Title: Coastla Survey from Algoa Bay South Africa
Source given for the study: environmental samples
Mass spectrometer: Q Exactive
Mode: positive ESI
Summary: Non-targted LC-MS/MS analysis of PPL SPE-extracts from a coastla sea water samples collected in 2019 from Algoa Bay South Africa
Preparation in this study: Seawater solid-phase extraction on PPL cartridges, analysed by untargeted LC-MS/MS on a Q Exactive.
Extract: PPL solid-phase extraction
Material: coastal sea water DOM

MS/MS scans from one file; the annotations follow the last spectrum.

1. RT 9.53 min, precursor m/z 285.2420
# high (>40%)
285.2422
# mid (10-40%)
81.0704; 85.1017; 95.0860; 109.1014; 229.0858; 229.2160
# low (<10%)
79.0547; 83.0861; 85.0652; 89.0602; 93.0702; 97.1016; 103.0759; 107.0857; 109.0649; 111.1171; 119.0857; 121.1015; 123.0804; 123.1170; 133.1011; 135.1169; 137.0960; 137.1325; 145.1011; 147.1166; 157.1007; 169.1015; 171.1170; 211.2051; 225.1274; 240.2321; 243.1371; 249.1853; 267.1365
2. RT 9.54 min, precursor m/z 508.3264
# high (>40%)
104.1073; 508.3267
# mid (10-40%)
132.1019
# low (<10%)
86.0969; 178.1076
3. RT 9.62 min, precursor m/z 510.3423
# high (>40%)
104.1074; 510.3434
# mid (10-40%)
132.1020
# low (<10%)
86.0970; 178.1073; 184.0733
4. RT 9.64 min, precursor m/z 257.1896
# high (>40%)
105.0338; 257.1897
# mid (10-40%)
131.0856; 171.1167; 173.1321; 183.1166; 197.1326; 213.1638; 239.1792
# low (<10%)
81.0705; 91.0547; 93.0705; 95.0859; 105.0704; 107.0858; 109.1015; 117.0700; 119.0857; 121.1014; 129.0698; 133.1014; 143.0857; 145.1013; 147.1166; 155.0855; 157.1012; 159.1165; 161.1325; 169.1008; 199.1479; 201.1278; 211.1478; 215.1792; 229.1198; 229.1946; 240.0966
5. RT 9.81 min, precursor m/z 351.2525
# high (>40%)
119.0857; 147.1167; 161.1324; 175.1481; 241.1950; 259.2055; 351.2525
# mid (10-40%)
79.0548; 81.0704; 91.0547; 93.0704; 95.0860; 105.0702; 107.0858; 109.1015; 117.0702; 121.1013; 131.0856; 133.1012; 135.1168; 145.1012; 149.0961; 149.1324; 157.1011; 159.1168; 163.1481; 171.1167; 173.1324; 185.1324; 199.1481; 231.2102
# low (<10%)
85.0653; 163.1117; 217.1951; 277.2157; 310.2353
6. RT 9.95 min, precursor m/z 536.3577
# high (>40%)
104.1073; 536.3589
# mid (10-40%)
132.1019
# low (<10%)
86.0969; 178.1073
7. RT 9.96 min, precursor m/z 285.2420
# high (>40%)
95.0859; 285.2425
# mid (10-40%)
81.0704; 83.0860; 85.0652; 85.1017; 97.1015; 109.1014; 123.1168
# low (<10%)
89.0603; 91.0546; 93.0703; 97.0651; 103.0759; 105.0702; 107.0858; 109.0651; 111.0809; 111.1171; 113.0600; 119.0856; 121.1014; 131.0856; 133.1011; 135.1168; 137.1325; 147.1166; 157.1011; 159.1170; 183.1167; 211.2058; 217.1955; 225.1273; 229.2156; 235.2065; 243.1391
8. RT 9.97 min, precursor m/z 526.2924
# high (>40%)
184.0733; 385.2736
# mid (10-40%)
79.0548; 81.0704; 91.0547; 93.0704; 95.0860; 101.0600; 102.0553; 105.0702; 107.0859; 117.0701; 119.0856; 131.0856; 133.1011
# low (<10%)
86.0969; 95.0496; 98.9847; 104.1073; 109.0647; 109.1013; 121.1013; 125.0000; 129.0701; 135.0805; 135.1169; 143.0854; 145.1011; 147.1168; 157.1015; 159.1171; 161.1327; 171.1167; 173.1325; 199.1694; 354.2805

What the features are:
1 (285.2420): Ion formula C17H33O3+; adduct and structure open.
Annotated peaks: 79.0547 = C6H7+ | 81.0704 = C6H9+ | 83.0861 = C6H11+ | 85.0652 = C5H9O+ | 85.1017 = C6H13+ | 93.0702 = C7H9+ (loss of C10H24O3) | 95.0860 = C7H11+ (loss of C10H22O3) | 97.1016 = C7H13+ (loss of C10H20O3) | 103.0759 = C5H11O2+ (loss of C12H22O) | 107.0857 = C8H11+ (loss of C9H22O3) | 109.0649 = C7H9O+ (loss of C10H24O2) | 109.1014 = C8H13+ (loss of C9H20O3) | 111.1171 = C8H15+ (loss of C9H18O3) | 119.0857 = C9H11+ (loss of C8H22O3) | 121.1015 = C9H13+ (loss of C8H20O3) | 123.0804 = C8H11O+ (loss of C9H22O2) | 123.1170 = C9H15+ (loss of C8H18O3) | 133.1011 = C10H13+ (loss of C7H20O3) | 135.1169 = C10H15+ (loss of C7H18O3) | 137.0960 = C9H13O+ (loss of C8H20O2) | 137.1325 = C10H17+ (loss of C7H16O3) | 145.1011 = C11H13+ (loss of C6H20O3) | 147.1166 = C11H15+ (loss of C6H18O3) | 211.2051 = C14H27O+ (loss of C3H6O2) | 229.2160 = C14H29O2+ (loss of C3H4O) | 285.2422 = C17H33O3+ (precursor)
2 (508.3264): Ion formula C28H46NO7+; adduct and structure open.
Annotated peaks: 86.0969 = C5H12N+ | 104.1073 = C5H14NO+ | 132.1019 = C6H14NO2+ | 508.3267 = C28H46NO7+ (precursor)
3 (510.3423): Ion formula C28H48NO7+; adduct and structure open.
Annotated peaks: 86.0970 = C5H12N+ | 104.1074 = C5H14NO+ | 132.1020 = C6H14NO2+ | 178.1073 = C7H16NO4+ | 510.3434 = C28H48NO7+ (precursor)
4 (257.1896): Ion formula C18H25O+; adduct and structure open.
Annotated peaks: 81.0705 = C6H9+ (loss of C12H16O) | 91.0547 = C7H7+ (loss of C11H18O) | 93.0705 = C7H9+ (loss of C11H16O) | 95.0859 = C7H11+ (loss of C11H14O) | 105.0338 = C7H5O+ (loss of C11H20) | 105.0704 = C8H9+ (loss of C10H16O) | 107.0858 = C8H11+ (loss of C10H14O) | 109.1015 = C8H13+ (loss of C10H12O) | 117.0700 = C9H9+ (loss of C9H16O) | 119.0857 = C9H11+ (loss of C9H14O) | 121.1014 = C9H13+ (loss of C9H12O) | 129.0698 = C10H9+ (loss of C8H16O) | 131.0856 = C10H11+ (loss of C8H14O) | 133.1014 = C10H13+ (loss of C8H12O) | 143.0857 = C11H11+ (loss of C7H14O) | 145.1013 = C11H13+ (loss of C7H12O) | 147.1166 = C11H15+ (loss of C7H10O) | 155.0855 = C12H11+ (loss of C6H14O) | 157.1012 = C12H13+ (loss of C6H12O) | 159.1165 = C12H15+ (loss of C6H10O) | 161.1325 = C12H17+ (loss of C6H8O) | 169.1008 = C13H13+ (loss of C5H12O) | 171.1167 = C13H15+ (loss of C5H10O) | 173.1321 = C13H17+ (loss of C5H8O) | 183.1166 = C14H15+ (loss of C4H10O) | 197.1326 = C15H17+ (loss of C3H8O) | 199.1479 = C15H19+ (loss of C3H6O) | 201.1278 = C14H17O+ (loss of C4H8) | 211.1478 = C16H19+ (loss of C2H6O) | 213.1638 = C16H21+ (loss of C2H4O) | 215.1792 = C16H23+ (loss of C2H2O) | 229.1946 = C17H25+ (loss of CO) | 239.1792 = C18H23+ (loss of H2O) | 257.1897 = C18H25O+ (precursor)
5 (351.2525): Ion formula C21H35O4+; adduct and structure open.
Annotated peaks: 79.0548 = C6H7+ | 81.0704 = C6H9+ | 85.0653 = C5H9O+ | 91.0547 = C7H7+ | 93.0704 = C7H9+ | 95.0860 = C7H11+ | 105.0702 = C8H9+ | 107.0858 = C8H11+ | 109.1015 = C8H13+ | 117.0702 = C9H9+ | 119.0857 = C9H11+ | 121.1013 = C9H13+ | 131.0856 = C10H11+ | 133.1012 = C10H13+ | 135.1168 = C10H15+ | 145.1012 = C11H13+ | 147.1167 = C11H15+ | 149.0961 = C10H13O+ | 149.1324 = C11H17+ | 157.1011 = C12H13+ (loss of C9H22O4) | 159.1168 = C12H15+ (loss of C9H20O4) | 161.1324 = C12H17+ (loss of C9H18O4) | 163.1117 = C11H15O+ (loss of C10H20O3) | 163.1481 = C12H19+ (loss of C9H16O4) | 171.1167 = C13H15+ (loss of C8H20O4) | 173.1324 = C13H17+ (loss of C8H18O4) | 175.1481 = C13H19+ (loss of C8H16O4) | 185.1324 = C14H17+ (loss of C7H18O4) | 217.1951 = C16H25+ (loss of C5H10O4) | 231.2102 = C17H27+ (loss of C4H8O4) | 241.1950 = C18H25+ (loss of C3H10O4) | 259.2055 = C18H27O+ (loss of C3H8O3) | 351.2525 = C21H35O4+ (precursor)
6 (536.3577): Formula C30H49NO7 ([M+H]+), rings plus double bonds: 7. No structure assigned.
Annotated peaks: 86.0969 = C5H12N+ | 104.1073 = C5H14NO+ | 132.1019 = C6H14NO2+ | 536.3589 = C30H50NO7+ (precursor)
7 (285.2420): Ion formula C17H33O3+; adduct and structure open.
Annotated peaks: 81.0704 = C6H9+ | 83.0860 = C6H11+ | 85.0652 = C5H9O+ | 85.1017 = C6H13+ | 91.0546 = C7H7+ (loss of C10H26O3) | 93.0703 = C7H9+ (loss of C10H24O3) | 95.0859 = C7H11+ (loss of C10H22O3) | 97.0651 = C6H9O+ (loss of C11H24O2) | 97.1015 = C7H13+ (loss of C10H20O3) | 103.0759 = C5H11O2+ (loss of C12H22O) | 105.0702 = C8H9+ (loss of C9H24O3) | 107.0858 = C8H11+ (loss of C9H22O3) | 109.0651 = C7H9O+ (loss of C10H24O2) | 109.1014 = C8H13+ (loss of C9H20O3) | 111.0809 = C7H11O+ (loss of C10H22O2) | 111.1171 = C8H15+ (loss of C9H18O3) | 113.0600 = C6H9O2+ (loss of C11H24O) | 119.0856 = C9H11+ (loss of C8H22O3) | 121.1014 = C9H13+ (loss of C8H20O3) | 123.1168 = C9H15+ (loss of C8H18O3) | 131.0856 = C10H11+ (loss of C7H22O3) | 133.1011 = C10H13+ (loss of C7H20O3) | 135.1168 = C10H15+ (loss of C7H18O3) | 137.1325 = C10H17+ (loss of C7H16O3) | 147.1166 = C11H15+ (loss of C6H18O3) | 211.2058 = C14H27O+ (loss of C3H6O2) | 217.1955 = C16H25+ (loss of CH8O3) | 235.2065 = C16H27O+ (loss of CH6O2) | 285.2425 = C17H33O3+ (precursor)
8 (526.2924): Ion formula C27H45NO7P+; adduct and structure open.
Annotated peaks: 79.0548 = C6H7+ | 81.0704 = C6H9+ | 86.0969 = C5H12N+ | 91.0547 = C7H7+ | 93.0704 = C7H9+ | 95.0496 = C6H7O+ | 95.0860 = C7H11+ | 98.9847 = H4O4P+ | 101.0600 = C5H9O2+ | 102.0553 = C4H8NO2+ | 104.1073 = C5H14NO+ | 105.0702 = C8H9+ | 107.0859 = C8H11+ | 109.0647 = C7H9O+ | 109.1013 = C8H13+ | 117.0701 = C9H9+ | 119.0856 = C9H11+ | 121.1013 = C9H13+ | 129.0701 = C10H9+ | 131.0856 = C10H11+ | 133.1011 = C10H13+ | 143.0854 = C11H11+ | 145.1011 = C11H13+ | 147.1168 = C11H15+ | 157.1015 = C12H13+ | 159.1171 = C12H15+ | 171.1167 = C13H15+ | 173.1325 = C13H17+ | 184.0733 = C5H15NO4P+ | 354.2805 = C24H36NO+ (loss of C3H9O6P) | 385.2736 = C25H37O3+ (loss of C2H8NO4P)
